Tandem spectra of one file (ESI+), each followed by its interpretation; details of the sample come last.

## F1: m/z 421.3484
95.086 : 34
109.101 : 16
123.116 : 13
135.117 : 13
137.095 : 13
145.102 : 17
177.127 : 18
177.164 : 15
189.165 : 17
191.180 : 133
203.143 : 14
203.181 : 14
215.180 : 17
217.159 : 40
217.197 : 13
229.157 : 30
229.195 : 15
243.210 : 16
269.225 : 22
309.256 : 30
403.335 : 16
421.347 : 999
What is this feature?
Ion formula C30H45O+; adduct and structure open. Class: Prenol lipids. (p = 1.00). Retention time: 16.6 min.
Peaks:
  95.086: C7H11+
  109.101: C8H13+
  137.095: C9H13O+
  145.102: C11H13+
  177.127: C12H17O+
  177.164: C13H21+
  203.143: C14H19O+
  215.180: C16H23+
  217.159: C15H21O+
  229.157: C16H21O+
  229.195: C17H25+
  243.210: C18H27+
  269.225: C20H29+
  309.256: C23H33+
  403.335: C30H43+
  421.347: precursor

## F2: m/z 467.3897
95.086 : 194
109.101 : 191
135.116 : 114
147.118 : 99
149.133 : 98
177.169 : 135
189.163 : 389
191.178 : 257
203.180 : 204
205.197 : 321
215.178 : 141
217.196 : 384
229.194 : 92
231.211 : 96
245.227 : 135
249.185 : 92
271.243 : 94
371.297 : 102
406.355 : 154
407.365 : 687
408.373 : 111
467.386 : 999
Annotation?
Ion formula C32H51O2+; adduct and structure open. Class: Prenol lipids. (p = 1.00). Retention time: 16.6 min.
Peaks:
  95.086: C7H11+
  109.101: C8H13+
  215.178: C16H23+
  217.196: C16H25+
  231.211: C17H27+
  245.227: C18H29+
  249.185: C16H25O2+
  271.243: C20H31+
  407.365: C30H47+
  408.373: C30H48+•
  467.386: precursor

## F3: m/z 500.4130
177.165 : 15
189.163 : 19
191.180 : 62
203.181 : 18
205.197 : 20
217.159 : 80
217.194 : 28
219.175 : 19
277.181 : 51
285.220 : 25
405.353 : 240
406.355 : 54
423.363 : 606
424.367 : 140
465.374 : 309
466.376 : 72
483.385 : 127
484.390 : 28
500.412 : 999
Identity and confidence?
C32H54NO3+; most likely C32H50O3 as [M+NH4]+. No structure assigned. (p = 0.98). Retention time: 16.6 min.
Peaks:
  217.159: C15H21O+
  217.194: C16H25+
  277.181: C17H25O3+
  285.220: C20H29O+
  405.353: C30H45+
  423.363: C30H47O+
  465.374: C32H49O2+
  483.385: C32H51O3+
  500.412: precursor

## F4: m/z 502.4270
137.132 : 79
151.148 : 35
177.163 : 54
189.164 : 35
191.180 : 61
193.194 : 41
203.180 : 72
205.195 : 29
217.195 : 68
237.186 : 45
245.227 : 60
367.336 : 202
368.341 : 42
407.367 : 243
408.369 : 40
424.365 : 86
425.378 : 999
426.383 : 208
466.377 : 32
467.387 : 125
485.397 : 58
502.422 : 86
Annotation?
C32H56NO3+; most likely C32H52O3 as [M+NH4]+. No structure assigned. Class: Prenol lipids. (p = 0.95). Retention time: 16.7 min.
Peaks:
  137.132: C10H17+
  177.163: C13H21+
  193.194: C14H25+
  217.195: C16H25+
  237.186: C15H25O2+
  245.227: C18H29+
  367.336: C27H43+
  407.367: C30H47+
  425.378: C30H49O+
  467.387: C32H51O2+
  485.397: C32H53O3+
  502.422: precursor

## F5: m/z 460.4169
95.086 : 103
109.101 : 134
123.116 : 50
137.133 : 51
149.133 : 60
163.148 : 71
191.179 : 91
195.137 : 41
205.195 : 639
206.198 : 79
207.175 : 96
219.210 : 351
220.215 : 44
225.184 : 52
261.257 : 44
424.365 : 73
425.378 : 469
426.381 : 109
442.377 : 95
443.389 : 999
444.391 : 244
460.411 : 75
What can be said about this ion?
Ion formula C30H54NO2+; adduct and structure open. (p = 1.00). Retention time: 16.7 min.
Peaks:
  95.086: C7H11+
  109.101: C8H13+
  137.133: C10H17+
  195.137: C12H19O2+
  205.195: C15H25+
  207.175: C14H23O+
  219.210: C16H27+
  225.184: C14H25O2+
  261.257: C19H33+
  425.378: C30H49O+
  443.389: C30H51O2+
  460.411: precursor

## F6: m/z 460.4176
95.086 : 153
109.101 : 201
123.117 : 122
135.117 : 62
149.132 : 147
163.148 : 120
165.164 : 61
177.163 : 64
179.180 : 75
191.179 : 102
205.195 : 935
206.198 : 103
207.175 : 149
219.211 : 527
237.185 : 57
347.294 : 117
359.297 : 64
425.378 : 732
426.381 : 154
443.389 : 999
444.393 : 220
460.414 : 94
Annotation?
Ion formula C30H54NO2+; adduct and structure open. (p = 1.00). Retention time: 16.7 min.
Peaks:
  95.086: C7H11+
  109.101: C8H13+
  165.164: C12H21+
  177.163: C13H21+
  179.180: C13H23+
  205.195: C15H25+
  207.175: C14H23O+
  219.211: C16H27+
  237.185: C15H25O2+
  347.294: C23H39O2+
  425.378: C30H49O+
  443.389: C30H51O2+
  460.414: precursor

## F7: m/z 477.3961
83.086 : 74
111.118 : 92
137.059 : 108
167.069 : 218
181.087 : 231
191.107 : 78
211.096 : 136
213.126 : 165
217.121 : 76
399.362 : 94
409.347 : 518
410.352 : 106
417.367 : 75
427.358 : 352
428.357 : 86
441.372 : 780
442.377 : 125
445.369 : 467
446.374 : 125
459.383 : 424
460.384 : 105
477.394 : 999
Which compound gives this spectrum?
Ion formula C30H53O4+; adduct and structure open. Class: Prenol lipids. (p = 0.97). Retention time: 16.8 min.
Peaks:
  83.086: C6H11+
  137.059: C8H9O2+
  181.087: C10H13O3+
  191.107: C12H15O2+
  211.096: C11H15O4+
  213.126: C15H17O+
  217.121: C14H17O2+
  399.362: C28H47O+
  409.347: C29H45O+
  427.358: C29H47O2+
  441.372: C30H49O2+
  445.369: C29H49O3+
  459.383: C30H51O3+
  477.394: precursor

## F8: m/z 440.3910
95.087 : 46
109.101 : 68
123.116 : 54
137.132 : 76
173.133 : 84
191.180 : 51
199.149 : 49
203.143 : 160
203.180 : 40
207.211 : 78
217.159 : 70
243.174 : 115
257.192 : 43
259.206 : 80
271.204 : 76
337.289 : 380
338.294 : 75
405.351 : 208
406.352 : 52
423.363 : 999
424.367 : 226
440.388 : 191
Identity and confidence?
C30H50NO+; most likely C30H46O as [M+NH4]+. No structure assigned. (p = 0.94). Retention time: 16.8 min.
Peaks:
  109.101: C8H13+
  137.132: C10H17+
  173.133: C13H17+
  199.149: C15H19+
  203.143: C14H19O+
  207.211: C15H27+
  217.159: C15H21O+
  243.174: C17H23O+
  259.206: C18H27O+
  271.204: C19H27O+
  337.289: C25H37+
  405.351: C30H45+
  423.363: C30H47O+
  440.388: precursor

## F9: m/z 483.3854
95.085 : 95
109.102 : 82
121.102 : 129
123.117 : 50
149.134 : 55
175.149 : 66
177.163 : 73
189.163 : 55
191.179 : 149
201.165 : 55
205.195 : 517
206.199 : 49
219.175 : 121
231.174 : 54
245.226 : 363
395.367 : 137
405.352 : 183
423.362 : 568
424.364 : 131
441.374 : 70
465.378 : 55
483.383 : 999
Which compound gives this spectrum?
C32H51O3+; most likely C32H50O3 as [M+H]+. No structure assigned. (p = 0.87). Retention time: 16.8 min.
Peaks:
  95.085: C7H11+
  109.102: C8H13+
  177.163: C13H21+
  205.195: C15H25+
  219.175: C15H23O+
  231.174: C16H23O+
  245.226: C18H29+
  395.367: C29H47+
  405.352: C30H45+
  423.362: C30H47O+
  441.374: C30H49O2+
  483.383: precursor

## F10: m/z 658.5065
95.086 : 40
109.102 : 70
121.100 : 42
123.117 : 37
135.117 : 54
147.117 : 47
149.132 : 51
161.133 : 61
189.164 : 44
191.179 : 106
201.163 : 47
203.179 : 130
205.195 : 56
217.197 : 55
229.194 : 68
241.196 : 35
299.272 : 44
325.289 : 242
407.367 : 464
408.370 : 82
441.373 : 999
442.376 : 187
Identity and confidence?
C40H68NO6+; most likely C40H64O6 as [M+NH4]+. No structure assigned. (p = 0.95). Retention time: 16.9 min.
Peaks:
  109.102: C8H13+
  147.117: C11H15+
  201.163: C15H21+
  205.195: C15H25+
  229.194: C17H25+
  299.272: C22H35+
  325.289: C24H37+
  407.367: C30H47+
  441.373: C30H49O2+

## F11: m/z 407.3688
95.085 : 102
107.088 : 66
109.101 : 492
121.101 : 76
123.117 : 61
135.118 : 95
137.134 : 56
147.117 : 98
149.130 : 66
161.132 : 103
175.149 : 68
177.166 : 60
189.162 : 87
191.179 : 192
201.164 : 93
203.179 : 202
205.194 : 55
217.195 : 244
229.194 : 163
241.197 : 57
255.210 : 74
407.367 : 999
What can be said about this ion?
Ion formula C30H47+; adduct and structure open. (p = 0.96). Retention time: 16.9 min.
Peaks:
  95.085: C7H11+
  109.101: C8H13+
  147.117: C11H15+
  201.164: C15H21+
  205.194: C15H25+
  217.195: C16H25+
  229.194: C17H25+
  255.210: C19H27+
  407.367: precursor
Possible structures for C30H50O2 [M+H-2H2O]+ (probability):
  Betulin, C=C(C)C1CCC2(CO)CCC3(C)C(CCC4C5(C)CCC(O)C(C)(C)C5CCC43C)C12: 13%
  something else: 87%

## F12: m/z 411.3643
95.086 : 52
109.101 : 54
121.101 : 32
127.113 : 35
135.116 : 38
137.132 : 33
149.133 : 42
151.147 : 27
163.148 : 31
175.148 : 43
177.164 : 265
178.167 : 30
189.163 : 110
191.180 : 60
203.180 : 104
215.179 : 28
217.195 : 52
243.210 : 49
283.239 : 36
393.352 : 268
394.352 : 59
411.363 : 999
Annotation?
Ion formula C29H47O+; adduct and structure open. (p = 1.00). Retention time: 16.9 min.
Peaks:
  95.086: C7H11+
  109.101: C8H13+
  137.132: C10H17+
  151.147: C11H19+
  177.164: C13H21+
  215.179: C16H23+
  217.195: C16H25+
  243.210: C18H27+
  393.352: C29H45+
  411.363: precursor

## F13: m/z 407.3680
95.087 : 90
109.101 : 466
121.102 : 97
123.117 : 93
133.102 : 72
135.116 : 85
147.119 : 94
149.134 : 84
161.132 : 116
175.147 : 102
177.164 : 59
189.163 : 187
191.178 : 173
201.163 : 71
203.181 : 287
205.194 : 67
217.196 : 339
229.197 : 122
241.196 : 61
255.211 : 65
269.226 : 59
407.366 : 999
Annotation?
Ion formula C30H47+; adduct and structure open. (p = 0.96). Retention time: 16.9 min.
Peaks:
  109.101: C8H13+
  177.164: C13H21+
  201.163: C15H21+
  205.194: C15H25+
  217.196: C16H25+
  241.196: C18H25+
  255.211: C19H27+
  269.226: C20H29+
  407.366: precursor
Possible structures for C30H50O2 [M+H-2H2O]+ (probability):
  Betulin, C=C(C)C1CCC2(CO)CCC3(C)C(CCC4C5(C)CCC(O)C(C)(C)C5CCC43C)C12: 13%
  something else: 87%

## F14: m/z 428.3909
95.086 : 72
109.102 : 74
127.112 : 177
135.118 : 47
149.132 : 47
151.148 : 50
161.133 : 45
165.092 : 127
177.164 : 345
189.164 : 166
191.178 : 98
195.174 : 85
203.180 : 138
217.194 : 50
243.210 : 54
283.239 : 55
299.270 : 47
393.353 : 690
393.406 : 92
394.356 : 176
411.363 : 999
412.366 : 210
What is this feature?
Ion formula C29H50NO+; adduct and structure open. (p = 1.00). Retention time: 16.9 min.
Peaks:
  95.086: C7H11+
  109.102: C8H13+
  127.112: C8H15O+
  151.148: C11H19+
  177.164: C13H21+
  195.174: C13H23O+
  217.194: C16H25+
  243.210: C18H27+
  393.353: C29H45+
  411.363: C29H47O+

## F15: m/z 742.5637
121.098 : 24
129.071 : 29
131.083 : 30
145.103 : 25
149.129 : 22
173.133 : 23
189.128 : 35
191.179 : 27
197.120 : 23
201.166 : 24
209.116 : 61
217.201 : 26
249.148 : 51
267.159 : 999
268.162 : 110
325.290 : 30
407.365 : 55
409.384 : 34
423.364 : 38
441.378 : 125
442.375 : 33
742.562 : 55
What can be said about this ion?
Not annotated. Retention time: 17.0 min.

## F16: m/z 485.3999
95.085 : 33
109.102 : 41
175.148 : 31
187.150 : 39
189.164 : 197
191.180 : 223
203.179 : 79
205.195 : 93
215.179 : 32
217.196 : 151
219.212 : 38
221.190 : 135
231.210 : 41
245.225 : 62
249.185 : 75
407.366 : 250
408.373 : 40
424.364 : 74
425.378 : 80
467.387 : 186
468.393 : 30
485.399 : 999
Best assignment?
C32H53O3+; most likely C32H52O3 as [M+H]+. No structure assigned. Class: Prenol lipids. (p = 0.99). Retention time: 17.0 min.
Peaks:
  95.085: C7H11+
  109.102: C8H13+
  205.195: C15H25+
  215.179: C16H23+
  217.196: C16H25+
  221.190: C15H25O+
  231.210: C17H27+
  245.225: C18H29+
  249.185: C16H25O2+
  407.366: C30H47+
  408.373: C30H48+•
  425.378: C30H49O+
  467.387: C32H51O2+
  485.399: precursor

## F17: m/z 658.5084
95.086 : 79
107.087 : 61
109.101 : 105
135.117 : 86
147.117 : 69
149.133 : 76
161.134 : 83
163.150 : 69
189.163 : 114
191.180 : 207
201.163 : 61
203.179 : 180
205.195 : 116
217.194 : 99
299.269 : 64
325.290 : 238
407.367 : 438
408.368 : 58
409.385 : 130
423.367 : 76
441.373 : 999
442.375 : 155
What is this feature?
C40H68NO6+; most likely C40H64O6 as [M+NH4]+. No structure assigned. (p = 0.95). Retention time: 17.0 min.
Peaks:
  95.086: C7H11+
  109.101: C8H13+
  147.117: C11H15+
  201.163: C15H21+
  205.195: C15H25+
  325.290: C24H37+
  407.367: C30H47+
  441.373: C30H49O2+

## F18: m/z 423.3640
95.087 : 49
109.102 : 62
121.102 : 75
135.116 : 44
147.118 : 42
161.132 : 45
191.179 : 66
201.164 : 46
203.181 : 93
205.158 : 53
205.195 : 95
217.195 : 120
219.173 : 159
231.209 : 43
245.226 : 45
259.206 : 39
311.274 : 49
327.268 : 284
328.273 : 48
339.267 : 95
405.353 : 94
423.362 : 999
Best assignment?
Ion formula probably C30H47O+. (p = 0.88). Retention time: 17.1 min.
Peaks:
  109.102: C8H13+
  147.118: C11H15+
  201.164: C15H21+
  205.158: C14H21O+
  205.195: C15H25+
  217.195: C16H25+
  219.173: C15H23O+
  245.226: C18H29+
  259.206: C18H27O+
  311.274: C23H35+
  327.268: C23H35O+
  339.267: C24H35O+
  405.353: C30H45+
  423.362: precursor

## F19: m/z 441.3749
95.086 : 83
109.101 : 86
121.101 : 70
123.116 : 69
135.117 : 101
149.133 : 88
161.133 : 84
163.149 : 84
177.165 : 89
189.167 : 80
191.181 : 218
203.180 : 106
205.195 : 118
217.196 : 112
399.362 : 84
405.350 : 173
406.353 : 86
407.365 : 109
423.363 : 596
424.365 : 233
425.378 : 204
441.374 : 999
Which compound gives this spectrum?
Ion formula C30H49O2+; adduct and structure open. (p = 1.00) Possibly an in-source product of F17. Retention time: 17.1 min.
Peaks:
  95.086: C7H11+
  109.101: C8H13+
  177.165: C13H21+
  205.195: C15H25+
  217.196: C16H25+
  399.362: C28H47O+
  405.350: C30H45+
  423.363: C30H47O+
  441.374: precursor

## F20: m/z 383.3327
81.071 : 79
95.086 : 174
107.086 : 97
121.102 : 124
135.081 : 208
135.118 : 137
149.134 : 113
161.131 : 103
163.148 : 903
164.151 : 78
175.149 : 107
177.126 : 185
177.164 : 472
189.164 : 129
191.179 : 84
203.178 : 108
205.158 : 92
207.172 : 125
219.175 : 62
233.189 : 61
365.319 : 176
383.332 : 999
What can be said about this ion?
Ion formula C27H43O+; adduct and structure open. (p = 1.00). Retention time: 17.1 min.
Peaks:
  81.071: C6H9+
  95.086: C7H11+
  107.086: C8H11+
  135.081: C9H11O+
  177.164: C13H21+
  205.158: C14H21O+
  219.175: C15H23O+
  233.189: C16H25O+
  365.319: C27H41+
  383.332: precursor

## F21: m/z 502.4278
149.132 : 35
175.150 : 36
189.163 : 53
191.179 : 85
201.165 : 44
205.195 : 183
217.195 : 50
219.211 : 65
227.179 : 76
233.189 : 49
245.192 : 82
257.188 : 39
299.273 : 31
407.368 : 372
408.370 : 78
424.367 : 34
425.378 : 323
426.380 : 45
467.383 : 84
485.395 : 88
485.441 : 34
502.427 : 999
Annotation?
C32H56NO3+; most likely C32H52O3 as [M+NH4]+. No structure assigned. (p = 0.93). Retention time: 17.1 min.
Peaks:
  201.165: C15H21+
  205.195: C15H25+
  217.195: C16H25+
  219.211: C16H27+
  227.179: C17H23+
  233.189: C16H25O+
  299.273: C22H35+
  407.368: C30H47+
  425.378: C30H49O+
  502.427: precursor

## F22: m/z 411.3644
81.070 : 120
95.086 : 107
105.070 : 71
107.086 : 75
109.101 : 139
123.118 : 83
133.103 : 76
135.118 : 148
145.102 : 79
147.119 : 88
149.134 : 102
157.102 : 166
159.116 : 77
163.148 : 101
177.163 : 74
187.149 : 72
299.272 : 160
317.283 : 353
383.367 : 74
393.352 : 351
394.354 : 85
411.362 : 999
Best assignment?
Ion formula C29H47O+; adduct and structure open. (p = 0.99). Retention time: 17.1 min.
Peaks:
  81.070: C6H9+
  95.086: C7H11+
  105.070: C8H9+
  107.086: C8H11+
  109.101: C8H13+
  145.102: C11H13+
  159.116: C12H15+
  177.163: C13H21+
  187.149: C14H19+
  299.272: C22H35+
  317.283: C22H37O+
  383.367: C28H47+
  393.352: C29H45+
  411.362: precursor

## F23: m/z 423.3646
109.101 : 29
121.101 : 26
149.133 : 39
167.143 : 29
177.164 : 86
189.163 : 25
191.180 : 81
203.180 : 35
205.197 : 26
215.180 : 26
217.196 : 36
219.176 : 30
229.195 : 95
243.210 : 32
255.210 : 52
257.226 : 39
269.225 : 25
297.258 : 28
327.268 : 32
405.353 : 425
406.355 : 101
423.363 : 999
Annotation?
Ion formula probably C30H47O+. (p = 0.85). Retention time: 17.2 min.
Peaks:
  109.101: C8H13+
  167.143: C11H19O+
  177.164: C13H21+
  215.180: C16H23+
  217.196: C16H25+
  229.195: C17H25+
  243.210: C18H27+
  255.210: C19H27+
  257.226: C19H29+
  269.225: C20H29+
  297.258: C22H33+
  327.268: C23H35O+
  405.353: C30H45+
  423.363: precursor

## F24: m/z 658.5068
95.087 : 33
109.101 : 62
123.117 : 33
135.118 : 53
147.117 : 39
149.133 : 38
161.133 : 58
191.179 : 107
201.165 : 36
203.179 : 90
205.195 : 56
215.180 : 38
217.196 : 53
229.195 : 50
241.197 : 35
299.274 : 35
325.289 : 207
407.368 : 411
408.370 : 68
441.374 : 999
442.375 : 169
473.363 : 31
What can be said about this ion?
C40H68NO6+; most likely C40H64O6 as [M+NH4]+. No structure assigned. (p = 0.95). Retention time: 17.2 min.
Peaks:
  109.101: C8H13+
  205.195: C15H25+
  229.195: C17H25+
  325.289: C24H37+
  407.368: C30H47+
  441.374: C30H49O2+

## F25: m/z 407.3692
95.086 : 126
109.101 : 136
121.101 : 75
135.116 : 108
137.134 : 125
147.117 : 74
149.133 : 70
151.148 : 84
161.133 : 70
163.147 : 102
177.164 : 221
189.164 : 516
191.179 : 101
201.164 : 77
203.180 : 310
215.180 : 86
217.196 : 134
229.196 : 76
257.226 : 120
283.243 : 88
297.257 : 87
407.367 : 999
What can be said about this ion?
Ion formula C30H47+; adduct and structure open. Possibly formed in the source. (p = 0.96). Retention time: 17.2 min.
Peaks:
  95.086: C7H11+
  109.101: C8H13+
  147.117: C11H15+
  151.148: C11H19+
  177.164: C13H21+
  201.164: C15H21+
  215.180: C16H23+
  217.196: C16H25+
  229.196: C17H25+
  257.226: C19H29+
  283.243: C21H31+
  297.257: C22H33+
  407.367: precursor

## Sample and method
Source given for the study: eudicotyledons
Mass spectrometer: Maxis II q-TOF
Preparation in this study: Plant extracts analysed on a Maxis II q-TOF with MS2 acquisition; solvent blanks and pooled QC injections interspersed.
Study design: Untargeted LC-MS/MS profiling of various Euphorbia species and plant parts (stems, trunks, pools) with QC and solvent blank runs. The design compares species, with no intervention.
Title: Various plant parts
